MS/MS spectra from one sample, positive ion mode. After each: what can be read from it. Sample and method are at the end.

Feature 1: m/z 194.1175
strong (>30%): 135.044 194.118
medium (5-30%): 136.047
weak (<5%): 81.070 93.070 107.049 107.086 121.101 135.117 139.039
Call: The ion is C11H16NO2+. (p = 0.99). Observed at 8.4 min.
Peak formulas, by exact mass: 194.118 = precursor | 135.117 = C10H15+ | 135.044 = C8H7O2+ | 121.101 = C9H13+ | 107.086 = C8H11+ | 107.049 = C7H7O+ | 93.070 = C7H9+ | 81.070 = C6H9+

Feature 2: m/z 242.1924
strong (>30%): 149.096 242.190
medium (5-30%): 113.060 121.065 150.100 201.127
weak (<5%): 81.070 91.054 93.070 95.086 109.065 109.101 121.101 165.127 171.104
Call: Unassigned. Observed at 8.4 min.

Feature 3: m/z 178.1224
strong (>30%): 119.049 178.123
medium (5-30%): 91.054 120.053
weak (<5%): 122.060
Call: The ion is C11H16NO+. (p = 1.00). Observed at 8.4 min.
Peak formulas, by exact mass: 178.123 = precursor | 122.060 = C7H8NO+ | 119.049 = C8H7O+ | 91.054 = C7H7+

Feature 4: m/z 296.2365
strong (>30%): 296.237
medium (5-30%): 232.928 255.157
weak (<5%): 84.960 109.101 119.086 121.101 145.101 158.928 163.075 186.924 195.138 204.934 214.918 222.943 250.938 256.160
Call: No annotation. Observed at 8.4 min.

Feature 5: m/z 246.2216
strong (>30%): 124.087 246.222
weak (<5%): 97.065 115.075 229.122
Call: Not annotated. Observed at 8.5 min.

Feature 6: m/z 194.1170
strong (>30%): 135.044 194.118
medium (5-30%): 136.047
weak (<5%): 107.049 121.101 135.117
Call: The ion is C11H16NO2+. (p = 0.99). Observed at 8.5 min.
Peak formulas, by exact mass: 194.118 = precursor | 135.117 = C10H15+ | 135.044 = C8H7O2+ | 121.101 = C9H13+ | 107.049 = C7H7O+

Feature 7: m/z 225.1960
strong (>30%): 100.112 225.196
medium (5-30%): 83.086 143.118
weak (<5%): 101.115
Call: [M+H]+ of C13H24N2O: Dicyclohexylurea, O=C(NC1CCCCC1)NC1CCCCC1. (p = 0.98). Observed at 8.5 min.
Peak formulas, by exact mass: 225.196 = precursor | 143.118 = C7H15N2O+ from *NC(=O)NC1CCCCC1 | 100.112 = C6H14N+ from *NC1CCCCC1 | 83.086 = C6H11+ from *C1CCCCC1
Chance of each structure for C13H24N2O [M+H]+: Dicyclohexylurea, O=C(NC1CCCCC1)NC1CCCCC1, p=0.98 | not listed, p=0.02

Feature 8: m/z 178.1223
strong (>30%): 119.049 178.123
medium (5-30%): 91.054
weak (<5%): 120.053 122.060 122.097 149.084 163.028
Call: The ion is C11H16NO+. (p = 1.00). Observed at 8.5 min.
Peak formulas, by exact mass: 178.123 = precursor | 122.097 = C8H12N+ | 122.060 = C7H8NO+ | 119.049 = C8H7O+ | 91.054 = C7H7+
Chance of each structure for C11H16NO [M]+: trimethyl(phenacyl)azanium, C[N+](C)(C)CC(=O)c1ccccc1, p=0.15 | (2-formylphenyl)methyl-trimethylazanium, C[N+](C)(C)Cc1ccccc1C=O, p=0.05 | not listed, p=0.80

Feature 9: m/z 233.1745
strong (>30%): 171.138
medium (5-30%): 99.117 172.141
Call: Ion C12H25O4+, likely [M+H]+ of C12H24O4; structure open. (p = 0.99). Observed at 8.6 min.
Peak formulas, by exact mass: 171.138 = C10H19O2+ | 99.117 = C7H15+
Chance of each structure for C12H24O4 [M+H]+: 2-(2-hydroxyethoxy)ethyl octanoate, CCCCCCCC(=O)OCCOCCO, p=0.25 | 2-(2-hydroxyethoxy)ethyl 2-ethylhexanoate, CCCCC(CC)C(=O)OCCOCCO, p=0.10 | CCCC(CCC)C(=O)OCCOCCO (in silico), p=0.04 | not listed, p=0.61

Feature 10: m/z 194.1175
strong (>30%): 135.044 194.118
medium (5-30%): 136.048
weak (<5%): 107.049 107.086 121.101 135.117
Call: The ion is C11H16NO2+. (p = 0.99). Observed at 8.6 min.
Peak formulas, by exact mass: 194.118 = precursor | 135.117 = C10H15+ | 135.044 = C8H7O2+ | 121.101 = C9H13+ | 107.086 = C8H11+ | 107.049 = C7H7O+

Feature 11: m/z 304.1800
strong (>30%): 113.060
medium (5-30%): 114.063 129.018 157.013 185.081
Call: Unassigned. Observed at 8.6 min.

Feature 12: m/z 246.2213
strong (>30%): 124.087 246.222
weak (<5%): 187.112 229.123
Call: Unassigned. Observed at 8.6 min.

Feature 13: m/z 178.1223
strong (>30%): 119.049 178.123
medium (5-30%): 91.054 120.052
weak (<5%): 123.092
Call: The ion is C11H16NO+. (p = 1.00). Observed at 8.7 min.
Peak formulas, by exact mass: 178.123 = precursor | 119.049 = C8H7O+ | 91.054 = C7H7+

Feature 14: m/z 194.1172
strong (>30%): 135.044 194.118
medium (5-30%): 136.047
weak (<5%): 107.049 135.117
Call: The ion is C11H16NO2+. (p = 0.99). Observed at 8.7 min.
Peak formulas, by exact mass: 194.118 = precursor | 135.117 = C10H15+ | 135.044 = C8H7O2+ | 107.049 = C7H7O+

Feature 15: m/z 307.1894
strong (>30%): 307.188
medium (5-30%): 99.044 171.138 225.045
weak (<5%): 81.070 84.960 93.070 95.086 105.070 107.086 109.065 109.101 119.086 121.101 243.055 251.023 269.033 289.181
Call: The ion is C18H27O4+. (p = 0.91). Observed at 8.8 min.
Peak formulas, by exact mass: 307.188 = precursor | 289.181 = C18H25O3+ | 171.138 = C10H19O2+ | 121.101 = C9H13+ | 119.086 = C9H11+ | 109.101 = C8H13+ | 109.065 = C7H9O+ | 107.086 = C8H11+ | 105.070 = C8H9+ | 99.044 = C5H7O2+ | 95.086 = C7H11+ | 93.070 = C7H9+ | 81.070 = C6H9+

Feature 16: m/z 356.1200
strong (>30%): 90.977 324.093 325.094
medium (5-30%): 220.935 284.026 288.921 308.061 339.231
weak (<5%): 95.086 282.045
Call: Unassigned. Observed at 8.8 min.

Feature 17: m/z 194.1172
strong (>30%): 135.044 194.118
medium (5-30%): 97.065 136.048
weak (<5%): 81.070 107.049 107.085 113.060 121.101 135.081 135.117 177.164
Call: The ion is C11H16NO2+. (p = 0.99). Observed at 8.8 min.
Peak formulas, by exact mass: 194.118 = precursor | 135.117 = C10H15+ | 135.081 = C9H11O+ | 135.044 = C8H7O2+ | 121.101 = C9H13+ | 113.060 = C6H9O2+ | 107.085 = C8H11+ | 107.049 = C7H7O+ | 97.065 = C6H9O+ | 81.070 = C6H9+

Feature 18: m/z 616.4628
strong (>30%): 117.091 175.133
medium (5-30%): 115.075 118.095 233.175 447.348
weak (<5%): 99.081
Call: [M+NH4]+ of C30H62O11: PPG (10), CC(O)COC(C)COC(C)COC(C)COC(C)COC(C)COC(C)COC(C)COC(C)COC(C)CO, or an isomer much like it. (p = 0.94). Observed at 8.9 min.
Peak formulas, by exact mass: 233.175 = C12H25O4+ | 175.133 = C9H19O3+ | 117.091 = C6H13O2+ | 115.075 = C6H11O2+ | 99.081 = C6H11O+
Chance of each structure for C30H62O11 [M+NH4]+: PPG (10), CC(O)COC(C)COC(C)COC(C)COC(C)COC(C)COC(C)COC(C)COC(C)COC(C)CO, p=0.48 | CC(O)COC(C)COC(C)COC(C)COC(C)COCC(C)OCC(C)OCC(C)OCC(C)OCC(C)O, p=0.10 | not listed, p=0.42

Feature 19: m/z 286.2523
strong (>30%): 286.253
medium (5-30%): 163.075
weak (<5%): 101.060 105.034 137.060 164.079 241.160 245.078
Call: Not annotated. Observed at 9.0 min.

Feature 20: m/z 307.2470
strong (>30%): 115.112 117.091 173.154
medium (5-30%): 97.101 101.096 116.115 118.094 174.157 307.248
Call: Ion C16H35O5+, likely [M+H]+ of C16H34O5; structure open. (p = 0.97). Observed at 9.0 min.
Peak formulas, by exact mass: 307.248 = precursor | 173.154 = C10H21O2+ | 117.091 = C6H13O2+ | 115.112 = C7H15O+ | 101.096 = C6H13O+ | 97.101 = C7H13+

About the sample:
Source given for the study: environmental samples
MS platform: Q Exactive
Preparation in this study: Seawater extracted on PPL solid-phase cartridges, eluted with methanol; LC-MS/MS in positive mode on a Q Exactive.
Method: positive mode
Extract: PPL solid-phase extraction
Material: seawater dissolved organic matter
Title: Marine DOM Hawaii K-Bay Survey
MassIVE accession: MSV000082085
